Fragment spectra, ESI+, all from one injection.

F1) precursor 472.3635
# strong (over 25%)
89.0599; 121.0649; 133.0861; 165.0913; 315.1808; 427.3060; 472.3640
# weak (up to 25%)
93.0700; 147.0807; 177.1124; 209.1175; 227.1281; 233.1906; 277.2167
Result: Ion formula C26H50NO6+; adduct and structure open. Estimated probability 0.92. Elutes at 10.5 min.
Fragment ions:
- 121.0649 C8H9O+
- 147.0807 C10H11O+
- 165.0913 C10H13O2+
- 209.1175 C12H17O3+
- 233.1906 C16H25O+
- 315.1808 C16H27O6+ loss of C10H23N
- 427.3060 C24H43O6+ loss of C2H7N
- 472.3640 precursor

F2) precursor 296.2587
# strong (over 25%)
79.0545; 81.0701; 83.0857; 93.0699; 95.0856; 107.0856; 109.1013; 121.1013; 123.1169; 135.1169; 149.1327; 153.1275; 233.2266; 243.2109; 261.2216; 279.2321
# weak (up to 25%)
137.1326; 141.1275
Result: Ion formula C18H34NO2+; adduct and structure open. Estimated probability 1.00. Elutes at 10.4 min.
Fragment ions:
- 79.0545 C6H7+
- 81.0701 C6H9+
- 83.0857 C6H11+
- 93.0699 C7H9+
- 95.0856 C7H11+
- 107.0856 C8H11+ loss of C10H23NO2
- 109.1013 C8H13+ loss of C10H21NO2
- 121.1013 C9H13+ loss of C9H21NO2
- 123.1169 C9H15+ loss of C9H19NO2
- 135.1169 C10H15+ loss of C8H19NO2
- 137.1326 C10H17+ loss of C8H17NO2
- 141.1275 C9H17O+ loss of C9H17NO
- 149.1327 C11H17+ loss of C7H17NO2
- 153.1275 C10H17O+ loss of C8H17NO
- 233.2266 C17H29+ loss of CH5NO2
- 243.2109 C18H27+ loss of 2 H2O + NH3
- 261.2216 C18H29O+ loss of H2O + NH3
- 279.2321 C18H31O2+ loss of NH3

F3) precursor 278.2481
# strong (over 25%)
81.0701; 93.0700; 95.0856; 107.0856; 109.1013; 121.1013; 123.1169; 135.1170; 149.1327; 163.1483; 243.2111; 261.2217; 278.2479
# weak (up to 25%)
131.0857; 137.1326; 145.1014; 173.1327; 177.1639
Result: Ion formula C18H32NO+; adduct and structure open. Estimated probability 0.96. Elutes at 10.4 min.
Fragment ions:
- 81.0701 C6H9+ loss of C12H23NO
- 93.0700 C7H9+ loss of C11H23NO
- 95.0856 C7H11+ loss of C11H21NO
- 107.0856 C8H11+ loss of C10H21NO
- 109.1013 C8H13+ loss of C10H19NO
- 121.1013 C9H13+ loss of C9H19NO
- 123.1169 C9H15+ loss of C9H17NO
- 131.0857 C10H11+ loss of C8H21NO
- 135.1170 C10H15+ loss of C8H17NO
- 137.1326 C10H17+ loss of C8H15NO
- 145.1014 C11H13+ loss of C7H19NO
- 149.1327 C11H17+ loss of C7H15NO
- 163.1483 C12H19+ loss of C6H13NO
- 177.1639 C13H21+ loss of C5H11NO
- 243.2111 C18H27+ loss of H2O + NH3
- 261.2217 C18H29O+ loss of NH3
- 278.2479 precursor

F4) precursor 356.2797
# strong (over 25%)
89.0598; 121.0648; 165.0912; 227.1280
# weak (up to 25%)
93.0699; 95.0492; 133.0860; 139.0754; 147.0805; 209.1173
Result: Ion formula C20H38NO4+; adduct and structure open. Class: Benzene and substituted derivatives. Estimated probability 1.00. Elutes at 10.5 min.
Fragment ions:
- 93.0699 C7H9+
- 121.0648 C8H9O+
- 139.0754 C8H11O2+
- 147.0805 C10H11O+
- 165.0912 C10H13O2+ loss of C10H25NO2
- 227.1280 C12H19O4+ loss of C8H19N

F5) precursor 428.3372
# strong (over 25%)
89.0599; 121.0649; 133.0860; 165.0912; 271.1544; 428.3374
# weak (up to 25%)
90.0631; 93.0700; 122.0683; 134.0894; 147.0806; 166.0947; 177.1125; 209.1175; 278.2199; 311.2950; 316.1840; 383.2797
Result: Ion C24H46NO5+, likely [M+NH4]+ of C24H42O5; structure open. Class: Benzene and substituted derivatives. Estimated probability 0.97. Elutes at 10.5 min.
Structure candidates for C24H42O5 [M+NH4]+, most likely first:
- CCOCCOCCOCCOCCOc1ccc(C(C)(C)CC(C)(C)C)cc1: 30%
- other: 70%
Fragment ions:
- 93.0700 C7H9+
- 121.0649 C8H9O+
- 147.0806 C10H11O+
- 165.0912 C10H13O2+
- 209.1175 C12H17O3+
- 271.1544 C14H23O5+ loss of C10H23N
- 311.2950 C20H39O2+ loss of C4H7NO3
- 383.2797 C22H39O5+ loss of C2H7N
- 428.3374 precursor

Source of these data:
Source given for the study: environmental samples
MS platform: Q Exactive
Study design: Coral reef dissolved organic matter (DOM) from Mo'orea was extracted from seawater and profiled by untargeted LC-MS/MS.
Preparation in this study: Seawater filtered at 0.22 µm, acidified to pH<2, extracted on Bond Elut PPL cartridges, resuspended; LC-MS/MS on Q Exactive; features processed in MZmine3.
Material: seawater DOM (PPL extract)
Method: Q Exactive LC-MS/MS, PPL extract
Setting: coral reef, Mo'orea
Project: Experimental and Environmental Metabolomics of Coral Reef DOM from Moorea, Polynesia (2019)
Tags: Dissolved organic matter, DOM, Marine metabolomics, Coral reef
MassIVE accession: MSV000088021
